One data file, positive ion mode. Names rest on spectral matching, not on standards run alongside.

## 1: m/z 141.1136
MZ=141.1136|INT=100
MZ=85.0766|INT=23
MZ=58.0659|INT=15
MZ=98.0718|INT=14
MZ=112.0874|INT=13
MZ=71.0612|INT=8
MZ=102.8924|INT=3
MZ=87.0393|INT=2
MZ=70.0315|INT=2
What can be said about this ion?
C6H12N4, [M+H]+: Methenamine or an isomer (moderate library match). C1N2CN3CN1CN(C2)C3. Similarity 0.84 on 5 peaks. Eluted at 0.1 min.
Peak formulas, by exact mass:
141.1136 = C6H13N4+ (precursor)
112.0874 = C5H10N3+ (loss of CH3N)
98.0718 = C4H8N3+ (loss of C2H5N)
85.0766 = C4H9N2+ (loss of C2H4N2)
71.0612 = C3H7N2+ (loss of C3H6N2)
58.0659 = C3H8N+ (loss of C3H5N3)

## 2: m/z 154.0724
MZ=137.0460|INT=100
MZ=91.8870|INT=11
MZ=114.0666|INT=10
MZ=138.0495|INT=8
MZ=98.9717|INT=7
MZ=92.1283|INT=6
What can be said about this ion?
Likely formula C5H7N5O ([M+H]+, ion C5H8N5O+). Eluted at 0.3 min.
Peak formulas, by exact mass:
137.0460 = C5H5N4O+ (loss of NH3)
114.0666 = C4H8N3O+ (loss of CN2)
Candidates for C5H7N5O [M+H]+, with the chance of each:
Hydracarbazine, NNc1ccc(C(N)=O)nn1 0.50
6-amino-3-methyl-1,2,4-triazine-5-carboxamide, Cc1nnc(N)c(C(N)=O)n1 0.03
not listed 0.47

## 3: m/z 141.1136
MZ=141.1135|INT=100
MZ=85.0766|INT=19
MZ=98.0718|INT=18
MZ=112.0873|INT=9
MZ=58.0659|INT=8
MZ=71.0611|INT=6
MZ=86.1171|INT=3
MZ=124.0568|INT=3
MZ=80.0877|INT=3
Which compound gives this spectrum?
Formula C6H12N4, ion [M+H]+. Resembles Methenamine (C1N2CN3CN1CN(C2)C3) but not peak for peak; possibly an isomer. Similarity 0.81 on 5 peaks. Eluted at 0.9 min.
Peak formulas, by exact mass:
141.1135 = C6H13N4+ (precursor)
112.0873 = C5H10N3+ (loss of CH3N)
98.0718 = C4H8N3+ (loss of C2H5N)
85.0766 = C4H9N2+ (loss of C2H4N2)
71.0611 = C3H7N2+ (loss of C3H6N2)
58.0659 = C3H8N+ (loss of C3H5N3)

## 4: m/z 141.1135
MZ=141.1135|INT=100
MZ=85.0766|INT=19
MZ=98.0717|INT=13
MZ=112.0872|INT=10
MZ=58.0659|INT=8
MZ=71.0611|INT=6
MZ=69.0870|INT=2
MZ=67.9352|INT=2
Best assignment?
[M+H]+, C6H12N4, C1N2CN3CN1CN(C2)C3, Methenamine [level 2]. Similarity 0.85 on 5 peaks. Eluted at 1.6 min.
Peak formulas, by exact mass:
141.1135 = C6H13N4+ (precursor)
112.0872 = C5H10N3+ (loss of CH3N)
98.0717 = C4H8N3+ (loss of C2H5N)
85.0766 = C4H9N2+ (loss of C2H4N2)
71.0611 = C3H7N2+ (loss of C3H6N2)
58.0659 = C3H8N+ (loss of C3H5N3)

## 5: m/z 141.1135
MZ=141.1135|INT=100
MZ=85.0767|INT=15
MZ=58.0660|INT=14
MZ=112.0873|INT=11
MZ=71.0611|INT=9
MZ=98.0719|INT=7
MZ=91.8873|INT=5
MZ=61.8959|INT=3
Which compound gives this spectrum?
The ion is C6H13N4+. Eluted at 2.4 min.
Peak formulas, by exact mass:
141.1135 = C6H13N4+ (precursor)
112.0873 = C5H10N3+ (loss of CH3N)
98.0719 = C4H8N3+ (loss of C2H5N)
85.0767 = C4H9N2+ (loss of C2H4N2)
71.0611 = C3H7N2+ (loss of C3H6N2)
58.0660 = C3H8N+ (loss of C3H5N3)

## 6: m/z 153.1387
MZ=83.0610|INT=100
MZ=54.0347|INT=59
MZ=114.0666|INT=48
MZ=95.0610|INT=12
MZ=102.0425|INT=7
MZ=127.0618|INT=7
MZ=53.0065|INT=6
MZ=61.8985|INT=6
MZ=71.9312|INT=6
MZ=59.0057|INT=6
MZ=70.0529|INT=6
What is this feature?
The ion is C9H17N2+. Eluted at 8.2 min.
Peak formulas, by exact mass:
95.0610 = C5H7N2+ (loss of C4H10)
83.0610 = C4H7N2+ (loss of C5H10)
54.0347 = C3H4N+ (loss of C6H13N)

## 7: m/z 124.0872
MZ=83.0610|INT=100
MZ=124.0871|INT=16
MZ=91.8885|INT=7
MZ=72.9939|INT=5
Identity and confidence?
The ion is C6H10N3+. Eluted at 9.0 min.
Peak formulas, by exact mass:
124.0871 = C6H10N3+ (precursor)
83.0610 = C4H7N2+ (loss of C2H3N)

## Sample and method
Organism: Homo sapiens
Instrument: Q Exactive
Study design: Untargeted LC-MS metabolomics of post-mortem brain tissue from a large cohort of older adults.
Material: brain tissue
Study: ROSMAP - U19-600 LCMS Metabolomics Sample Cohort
Tags: brain
